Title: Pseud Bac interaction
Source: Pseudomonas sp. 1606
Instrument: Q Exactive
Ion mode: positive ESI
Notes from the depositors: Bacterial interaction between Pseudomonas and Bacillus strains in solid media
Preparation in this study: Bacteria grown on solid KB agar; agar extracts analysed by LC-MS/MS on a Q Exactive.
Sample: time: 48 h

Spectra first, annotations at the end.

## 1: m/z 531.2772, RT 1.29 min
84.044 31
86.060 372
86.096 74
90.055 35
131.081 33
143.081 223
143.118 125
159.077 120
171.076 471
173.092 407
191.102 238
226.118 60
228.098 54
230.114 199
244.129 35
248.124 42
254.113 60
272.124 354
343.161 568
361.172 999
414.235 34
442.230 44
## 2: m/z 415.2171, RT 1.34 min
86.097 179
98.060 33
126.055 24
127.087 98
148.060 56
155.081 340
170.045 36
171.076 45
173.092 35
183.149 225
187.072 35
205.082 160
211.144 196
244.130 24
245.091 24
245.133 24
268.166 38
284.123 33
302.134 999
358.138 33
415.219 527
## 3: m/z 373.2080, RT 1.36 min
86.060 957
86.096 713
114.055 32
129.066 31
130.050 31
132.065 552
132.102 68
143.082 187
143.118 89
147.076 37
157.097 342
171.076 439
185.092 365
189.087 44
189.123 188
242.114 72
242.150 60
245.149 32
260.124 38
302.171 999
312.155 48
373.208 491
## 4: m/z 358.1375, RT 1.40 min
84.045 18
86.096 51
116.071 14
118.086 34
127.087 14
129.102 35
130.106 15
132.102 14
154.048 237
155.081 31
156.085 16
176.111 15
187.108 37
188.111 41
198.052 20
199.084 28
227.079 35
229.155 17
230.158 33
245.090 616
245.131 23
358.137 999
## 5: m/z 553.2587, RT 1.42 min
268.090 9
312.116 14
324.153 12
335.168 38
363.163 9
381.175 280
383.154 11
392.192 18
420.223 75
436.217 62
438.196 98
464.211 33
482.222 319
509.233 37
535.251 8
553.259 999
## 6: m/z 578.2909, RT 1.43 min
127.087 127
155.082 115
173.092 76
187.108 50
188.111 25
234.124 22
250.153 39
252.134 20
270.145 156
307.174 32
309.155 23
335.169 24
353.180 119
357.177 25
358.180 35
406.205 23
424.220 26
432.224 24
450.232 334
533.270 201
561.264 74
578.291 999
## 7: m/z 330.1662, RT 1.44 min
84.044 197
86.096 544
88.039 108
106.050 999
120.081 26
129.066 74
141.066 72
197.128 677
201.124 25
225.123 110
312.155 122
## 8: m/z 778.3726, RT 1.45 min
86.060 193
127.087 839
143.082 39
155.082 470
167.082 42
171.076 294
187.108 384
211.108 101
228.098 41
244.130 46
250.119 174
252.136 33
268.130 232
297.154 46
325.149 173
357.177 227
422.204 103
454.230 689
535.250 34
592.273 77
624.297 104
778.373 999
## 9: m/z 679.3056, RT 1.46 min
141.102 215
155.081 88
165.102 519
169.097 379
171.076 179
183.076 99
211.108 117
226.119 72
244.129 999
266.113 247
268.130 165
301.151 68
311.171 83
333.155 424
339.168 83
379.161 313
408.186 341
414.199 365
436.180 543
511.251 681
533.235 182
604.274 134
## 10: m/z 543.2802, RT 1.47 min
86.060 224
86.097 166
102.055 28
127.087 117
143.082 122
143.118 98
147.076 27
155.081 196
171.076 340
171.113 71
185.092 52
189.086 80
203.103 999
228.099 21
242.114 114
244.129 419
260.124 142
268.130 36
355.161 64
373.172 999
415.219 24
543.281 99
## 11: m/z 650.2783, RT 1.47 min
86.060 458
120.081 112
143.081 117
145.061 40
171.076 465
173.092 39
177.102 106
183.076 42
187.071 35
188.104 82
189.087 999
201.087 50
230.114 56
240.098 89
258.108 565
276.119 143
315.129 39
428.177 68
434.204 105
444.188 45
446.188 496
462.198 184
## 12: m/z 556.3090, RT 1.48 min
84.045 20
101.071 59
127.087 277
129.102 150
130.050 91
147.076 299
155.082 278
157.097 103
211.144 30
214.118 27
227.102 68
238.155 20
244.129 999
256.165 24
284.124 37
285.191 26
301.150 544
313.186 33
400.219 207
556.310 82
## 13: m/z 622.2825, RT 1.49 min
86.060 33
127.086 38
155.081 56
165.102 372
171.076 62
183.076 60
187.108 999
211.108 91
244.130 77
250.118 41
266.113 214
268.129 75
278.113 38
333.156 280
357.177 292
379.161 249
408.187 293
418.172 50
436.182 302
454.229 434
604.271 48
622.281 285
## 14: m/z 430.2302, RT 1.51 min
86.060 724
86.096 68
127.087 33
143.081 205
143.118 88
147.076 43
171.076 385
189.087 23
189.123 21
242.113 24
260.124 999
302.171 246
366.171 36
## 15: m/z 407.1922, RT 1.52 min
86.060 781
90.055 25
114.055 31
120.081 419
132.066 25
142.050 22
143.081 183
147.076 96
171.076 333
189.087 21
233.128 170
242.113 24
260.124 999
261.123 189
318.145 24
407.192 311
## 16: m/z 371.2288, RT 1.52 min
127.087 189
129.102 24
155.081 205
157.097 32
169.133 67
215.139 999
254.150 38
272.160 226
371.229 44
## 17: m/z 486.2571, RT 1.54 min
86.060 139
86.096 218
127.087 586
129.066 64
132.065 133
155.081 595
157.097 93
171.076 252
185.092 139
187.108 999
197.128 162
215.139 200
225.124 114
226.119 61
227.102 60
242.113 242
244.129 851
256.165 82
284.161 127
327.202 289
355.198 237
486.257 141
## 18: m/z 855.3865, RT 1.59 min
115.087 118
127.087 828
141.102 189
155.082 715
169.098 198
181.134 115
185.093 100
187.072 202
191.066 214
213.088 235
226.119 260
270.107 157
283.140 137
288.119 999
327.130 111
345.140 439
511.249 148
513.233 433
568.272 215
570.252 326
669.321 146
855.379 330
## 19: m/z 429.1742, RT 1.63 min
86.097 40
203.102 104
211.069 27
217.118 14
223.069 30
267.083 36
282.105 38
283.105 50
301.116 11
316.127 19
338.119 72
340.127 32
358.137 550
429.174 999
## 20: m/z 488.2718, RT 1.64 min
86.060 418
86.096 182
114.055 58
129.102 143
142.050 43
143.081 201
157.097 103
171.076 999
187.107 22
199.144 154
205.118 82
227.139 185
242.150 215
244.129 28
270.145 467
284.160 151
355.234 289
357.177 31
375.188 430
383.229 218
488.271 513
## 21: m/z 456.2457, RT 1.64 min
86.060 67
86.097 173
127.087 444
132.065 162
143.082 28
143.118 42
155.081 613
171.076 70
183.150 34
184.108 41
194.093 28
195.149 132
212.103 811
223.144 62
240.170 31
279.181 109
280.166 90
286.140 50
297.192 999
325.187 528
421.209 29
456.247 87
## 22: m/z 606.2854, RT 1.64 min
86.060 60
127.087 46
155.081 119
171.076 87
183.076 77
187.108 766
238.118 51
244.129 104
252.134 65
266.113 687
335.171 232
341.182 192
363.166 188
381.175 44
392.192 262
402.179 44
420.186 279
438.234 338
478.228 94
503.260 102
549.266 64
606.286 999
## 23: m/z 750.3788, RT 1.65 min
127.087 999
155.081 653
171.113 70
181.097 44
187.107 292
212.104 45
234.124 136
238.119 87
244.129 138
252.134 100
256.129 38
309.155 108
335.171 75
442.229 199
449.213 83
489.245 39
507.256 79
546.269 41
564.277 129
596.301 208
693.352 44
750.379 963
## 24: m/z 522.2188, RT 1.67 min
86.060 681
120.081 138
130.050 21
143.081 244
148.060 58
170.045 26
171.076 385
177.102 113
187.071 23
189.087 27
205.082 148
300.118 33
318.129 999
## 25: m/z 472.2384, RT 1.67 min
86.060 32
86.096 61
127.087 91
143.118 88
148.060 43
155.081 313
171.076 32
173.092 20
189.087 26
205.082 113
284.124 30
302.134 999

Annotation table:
1 (531.2772): Likely formula C22H38N6O9 ([M+H]+, ion C22H39N6O9+). Class: Carboxylic acids and derivatives.
Peak formulas, by exact mass: 86.060 C4H8NO+; 86.096 C5H12N+; 143.081 C6H11N2O2+; 143.118 C7H15N2O+; 159.077 C6H11N2O3+; 171.076 C7H11N2O3+; 173.092 C7H13N2O3+; 191.102 C7H15N2O4+; 226.118 C10H16N3O3+; 228.098 C9H14N3O4+; 230.114 C9H16N3O4+; 248.124 C9H18N3O5+; 254.113 C11H16N3O4+; 272.124 C11H18N3O5+; 343.161 C14H23N4O6+; 361.172 C14H25N4O7+; 442.230 C19H32N5O7+ (C3H7NO2 lost)
2 (415.2171): Likely formula C18H30N4O7 ([M+H]+, ion C18H31N4O7+). Class: Polypeptides.
Peak formulas, by exact mass: 86.097 C5H12N+; 127.087 C6H11N2O+; 148.060 C5H10NO4+; 155.081 C7H11N2O2+; 171.076 C7H11N2O3+; 183.149 C10H19N2O+; 205.082 C7H13N2O5+; 211.144 C11H19N2O2+; 302.134 C12H20N3O6+; 415.219 precursor
Chance of each structure for C18H30N4O7 [M+H]+: CCC(C)C(N)C(=O)N1CCCC1C(=O)NCC(=O)NC(CCC(=O)O)C(=O)O (in silico) 0.07; CC(C)CC(N)C(=O)N1CCCC1C(=O)NCC(=O)NC(CCC(=O)O)C(=O)O (in silico) 0.06; none of these 0.87
3 (373.2080): Likely formula C16H28N4O6 ([M+H]+, ion C16H29N4O6+).
Peak formulas, by exact mass: 86.060 C4H8NO+; 86.096 C5H12N+; 132.065 C5H10NO3+; 132.102 C6H14NO2+; 143.082 C6H11N2O2+; 143.118 C7H15N2O+; 157.097 C7H13N2O2+; 171.076 C7H11N2O3+; 185.092 C8H13N2O3+; 189.087 C7H13N2O4+; 189.123 C8H17N2O3+; 242.114 C10H16N3O4+; 242.150 C11H20N3O3+; 302.171 C13H24N3O5+ (C3H5NO lost); 312.155 C14H22N3O5+ (C2H7NO lost); 373.208 precursor
Chance of each structure for C16H28N4O6 [M+H]+: CC(C)CC(NC(=O)CNC(=O)C(C)N)C(=O)N1CC(O)CC1C(=O)O (in silico) 0.18; none of these 0.82
4 (358.1375): Likely formula C16H21N3O5 ([M+Na]+, ion C16H21N3NaO5+). Class: Carboxylic acids and derivatives. Another ion of the same compound would help confirm this.
Peak formulas, by exact mass: 86.096 C5H12N+; 118.086 C5H12NO2+; 129.102 C6H13N2O+; 154.048 C5H9NNaO3+; 155.081 C7H11N2O2+; 187.108 C8H15N2O3+; 199.084 C10H12N2NaO+; 227.079 C11H12N2NaO2+; 245.090 C11H14N2NaO3+; 358.137 precursor
5 (553.2587): Likely formula C22H38N6O9 ([M+Na]+, ion C22H38N6NaO9+).
6 (578.2909): Likely formula C24H41N7O8 ([M+Na]+, ion C24H41N7NaO8+). Class: Polypeptides.
Peak formulas, by exact mass: 127.087 C6H11N2O+; 155.082 C7H11N2O2+; 173.092 C7H13N2O3+; 187.108 C8H15N2O3+; 234.124 C12H16N3O2+; 250.153 C11H21N3NaO2+; 252.134 C12H18N3O3+; 533.270 C23H38N6NaO7+ (CH3NO lost); 561.264 C24H38N6NaO8+ (NH3 lost); 578.291 precursor
7 (330.1662): Composition C14H24N3O6+; not identified further. Class: Carboxylic acids and derivatives.
Peak formulas, by exact mass: 84.044 C4H6NO+; 86.096 C5H12N+; 88.039 C3H6NO2+; 106.050 C3H8NO3+; 129.066 C5H9N2O2+; 141.066 C6H9N2O2+; 197.128 C10H17N2O2+; 225.123 C11H17N2O3+; 312.155 C14H22N3O5+ (H2O lost)
Chance of each structure: Glu-Leu-Ser, CC(C)CC(NC(=O)C(N)CCC(=O)O)C(=O)NC(CO)C(=O)O as [M+H-H2O]+ 0.12; CC(C)CC(NC(=O)C1CCC(=O)N1)C(=O)NC(CO)C(=O)O as [M+H]+ (in silico) 0.07; Glu-Ile-Ser, CCC(C)C(NC(=O)C(N)CCC(=O)O)C(=O)NC(CO)C(=O)O as [M+H-H2O]+ 0.04; none of these 0.77
8 (778.3726): Likely formula C34H51N9O12 ([M+H]+, ion C34H52N9O12+). Class: Polypeptides.
Peak formulas, by exact mass: 86.060 C4H8NO+; 127.087 C6H11N2O+; 143.082 C6H11N2O2+; 155.082 C7H11N2O2+; 167.082 C8H11N2O2+; 171.076 C7H11N2O3+; 187.108 C8H15N2O3+; 211.108 C10H15N2O3+; 250.119 C12H16N3O3+; 778.373 precursor
Chance of each structure for C34H51N9O12 [M+H]+: CC(NC(=O)C1CCCN1C(=O)CNC(=O)C1CC(O)CN1C(=O)C1CCCN1C(=O)CNC(=O)C1CC(O)CN1C(=O)C1CCCN1C(=O)CN)C(=O)O (in silico) 0.18; none of these 0.82
9 (679.3056): Likely formula C29H42N8O11 ([M+H]+, ion C29H43N8O11+).
Peak formulas, by exact mass: 141.102 C7H13N2O+; 155.081 C7H11N2O2+; 165.102 C9H13N2O+; 169.097 C8H13N2O2+; 171.076 C7H11N2O3+; 183.076 C8H11N2O3+; 211.108 C10H15N2O3+; 226.119 C10H16N3O3+; 604.274 C27H38N7O9+ (C2H5NO2 lost)
10 (543.2802): Likely formula C23H38N6O9 ([M+H]+, ion C23H39N6O9+).
Peak formulas, by exact mass: 86.060 C4H8NO+; 86.097 C5H12N+; 127.087 C6H11N2O+; 143.082 C6H11N2O2+; 143.118 C7H15N2O+; 155.081 C7H11N2O2+; 171.076 C7H11N2O3+; 171.113 C8H15N2O2+; 185.092 C8H13N2O3+; 189.086 C7H13N2O4+; 203.103 C8H15N2O4+; 242.114 C10H16N3O4+; 244.129 C10H18N3O4+; 260.124 C10H18N3O5+; 355.161 C15H23N4O6+; 373.172 C15H25N4O7+; 543.281 precursor
11 (650.2783): Likely formula C28H39N7O11 ([M+H]+, ion C28H40N7O11+). Class: Carboxylic acids and derivatives.
Peak formulas, by exact mass: 86.060 C4H8NO+; 120.081 C8H10N+; 143.081 C6H11N2O2+; 171.076 C7H11N2O3+; 177.102 C10H13N2O+; 183.076 C8H11N2O3+; 188.104 C7H14N3O3+; 189.087 C7H13N2O4+; 201.087 C8H13N2O4+; 276.119 C10H18N3O6+; 428.177 C17H26N5O8+; 446.188 C17H28N5O9+
12 (556.3090): Likely formula C24H41N7O8 ([M+H]+, ion C24H42N7O8+).
Peak formulas, by exact mass: 101.071 C4H9N2O+; 127.087 C6H11N2O+; 129.102 C6H13N2O+; 130.050 C5H8NO3+; 147.076 C5H11N2O3+; 155.082 C7H11N2O2+; 157.097 C7H13N2O2+; 227.102 C10H15N2O4+; 301.150 C12H21N4O5+; 400.219 C17H30N5O6+; 556.310 precursor
13 (622.2825): Likely formula C27H39N7O10 ([M+H]+, ion C27H40N7O10+). Class: Polypeptides.
Peak formulas, by exact mass: 155.081 C7H11N2O2+; 165.102 C9H13N2O+; 171.076 C7H11N2O3+; 183.076 C8H11N2O3+; 187.108 C8H15N2O3+; 211.108 C10H15N2O3+; 250.118 C12H16N3O3+; 454.229 C20H32N5O7+; 604.271 C27H38N7O9+ (H2O lost); 622.281 precursor
Chance of each structure for C27H39N7O10 [M+H]+: CC(NC(=O)C1CCCN1C(=O)CNC(=O)C1CC(O)CN1C(=O)C1CCCN1C(=O)CNC(=O)C1CCC(=O)N1)C(=O)O (in silico) 0.15; none of these 0.85
14 (430.2302): Likely formula C18H31N5O7 ([M+H]+, ion C18H32N5O7+). Class: Carboxylic acids and derivatives.
Peak formulas, by exact mass: 86.060 C4H8NO+; 86.096 C5H12N+; 143.081 C6H11N2O2+; 143.118 C7H15N2O+; 147.076 C5H11N2O3+; 171.076 C7H11N2O3+; 260.124 C10H18N3O5+; 302.171 C13H24N3O5+
Chance of each structure for C18H31N5O7 [M+H]+: CC(C)CC(NC(=O)CN)C(=O)N1CC(O)CC1C(=O)NCC(=O)NC(C)C(=O)O (in silico) 0.08; CCC(C)C(NC(=O)CN)C(=O)N1CC(O)CC1C(=O)NCC(=O)NC(C)C(=O)O (in silico) 0.03; none of these 0.89
15 (407.1922): Likely formula C19H26N4O6 ([M+H]+, ion C19H27N4O6+). Class: Carboxylic acids and derivatives.
Peak formulas, by exact mass: 86.060 C4H8NO+; 120.081 C8H10N+; 143.081 C6H11N2O2+; 147.076 C5H11N2O3+; 171.076 C7H11N2O3+; 233.128 C13H17N2O2+; 260.124 C10H18N3O5+; 261.123 C14H17N2O3+; 407.192 precursor
Chance of each structure for C19H26N4O6 [M+H]+: CC(NC(=O)CNC(=O)C1CC(O)CN1C(=O)C(N)Cc1ccccc1)C(=O)O (in silico) 0.20; none of these 0.80
16 (371.2288): Likely formula C17H30N4O5 ([M+H]+, ion C17H31N4O5+). Class: Polypeptides.
Peak formulas, by exact mass: 127.087 C6H11N2O+; 155.081 C7H11N2O2+; 169.133 C9H17N2O+; 215.139 C10H19N2O3+; 272.160 C12H22N3O4+ (C5H9NO lost); 371.229 precursor
Chance of each structure for C17H30N4O5 [M+H]+: CC(C)C(N)C(=O)NCC(=O)N1CCCC1C(=O)NC(C(=O)O)C(C)C (in silico) 0.22; none of these 0.78
17 (486.2571): Likely formula C21H35N5O8 ([M+H]+, ion C21H36N5O8+).
Peak formulas, by exact mass: 86.060 C4H8NO+; 86.096 C5H12N+; 127.087 C6H11N2O+; 129.066 C5H9N2O2+; 132.065 C5H10NO3+; 155.081 C7H11N2O2+; 157.097 C7H13N2O2+; 171.076 C7H11N2O3+; 185.092 C8H13N2O3+; 187.108 C8H15N2O3+; 197.128 C10H17N2O2+; 215.139 C10H19N2O3+; 225.124 C11H17N2O3+; 226.119 C10H16N3O3+; 227.102 C10H15N2O4+; 242.113 C10H16N3O4+; 244.129 C10H18N3O4+; 256.165 C12H22N3O3+; 284.161 C13H22N3O4+; 355.198 C16H27N4O5+; 486.257 precursor
18 (855.3865): No confident match or formula.
19 (429.1742): Likely formula C19H26N4O6 ([M+Na]+, ion C19H26N4NaO6+). Class: Carboxylic acids and derivatives. Another ion of the same compound would help confirm this.
Peak formulas, by exact mass: 86.097 C5H12N+; 203.102 C8H15N2O4+; 211.069 C7H12N2NaO4+; 223.069 C8H12N2NaO4+; 282.105 C10H17N3NaO5+; 338.119 C12H19N4NaO6+•; 429.174 precursor
20 (488.2718): Likely formula C21H37N5O8 ([M+H]+, ion C21H38N5O8+). Class: Polypeptides.
Peak formulas, by exact mass: 86.060 C4H8NO+; 86.096 C5H12N+; 114.055 C5H8NO2+; 129.102 C6H13N2O+; 142.050 C6H8NO3+; 143.081 C6H11N2O2+; 157.097 C7H13N2O2+; 171.076 C7H11N2O3+; 199.144 C10H19N2O2+; 205.118 C8H17N2O4+; 227.139 C11H19N2O3+; 242.150 C11H20N3O3+; 270.145 C12H20N3O4+; 284.160 C13H22N3O4+; 375.188 C15H27N4O7+; 383.229 C18H31N4O5+; 488.271 precursor
21 (456.2457): Likely formula C20H33N5O7 ([M+H]+, ion C20H34N5O7+). Class: Polypeptides.
Peak formulas, by exact mass: 86.060 C4H8NO+; 86.097 C5H12N+; 127.087 C6H11N2O+; 132.065 C5H10NO3+; 143.118 C7H15N2O+; 155.081 C7H11N2O2+; 171.076 C7H11N2O3+; 184.108 C8H14N3O2+; 195.149 C11H19N2O+; 212.103 C9H14N3O3+; 223.144 C12H19N2O2+; 280.166 C14H22N3O3+; 286.140 C12H20N3O5+; 325.187 C15H25N4O4+; 456.247 precursor
22 (606.2854): Likely formula C27H39N7O9 ([M+H]+, ion C27H40N7O9+). Class: Polypeptides.
Peak formulas, by exact mass: 86.060 C4H8NO+; 127.087 C6H11N2O+; 155.081 C7H11N2O2+; 171.076 C7H11N2O3+; 183.076 C8H11N2O3+; 187.108 C8H15N2O3+; 238.118 C11H16N3O3+; 252.134 C12H18N3O3+; 438.234 C20H32N5O6+; 503.260 C24H35N6O6+; 549.266 C25H37N6O8+ (C2H3NO lost); 606.286 precursor
Chance of each structure for C27H39N7O9 [M+H]+: CC(NC(=O)C1CCCN1C(=O)CNC(=O)C1CCCN1C(=O)C1CCCN1C(=O)CNC(=O)C1CCC(=O)N1)C(=O)O (in silico) 0.22; none of these 0.78
23 (750.3788): No confident match or formula.
24 (522.2188): Likely formula C23H31N5O9 ([M+H]+, ion C23H32N5O9+). Class: Carboxylic acids and derivatives.
Peak formulas, by exact mass: 86.060 C4H8NO+; 120.081 C8H10N+; 143.081 C6H11N2O2+; 148.060 C5H10NO4+; 171.076 C7H11N2O3+; 177.102 C10H13N2O+; 205.082 C7H13N2O5+; 318.129 C12H20N3O7+
Chance of each structure for C23H31N5O9 [M+H]+: NCC(=O)NC(Cc1ccccc1)C(=O)N1CC(O)CC1C(=O)NCC(=O)NC(CCC(=O)O)C(=O)O (in silico) 0.20; none of these 0.80
25 (472.2384): Likely formula C20H33N5O8 ([M+H]+, ion C20H34N5O8+). Class: Polypeptides.
Peak formulas, by exact mass: 86.096 C5H12N+; 127.087 C6H11N2O+; 143.118 C7H15N2O+; 148.060 C5H10NO4+; 155.081 C7H11N2O2+; 205.082 C7H13N2O5+; 302.134 C12H20N3O6+
Chance of each structure for C20H33N5O8 [M+H]+: CCC(C)C(NC(=O)CN)C(=O)N1CCCC1C(=O)NCC(=O)NC(CCC(=O)O)C(=O)O (in silico) 0.05; CC(C)CC(NC(=O)CN)C(=O)N1CCCC1C(=O)NCC(=O)NC(CCC(=O)O)C(=O)O (in silico) 0.05; none of these 0.90
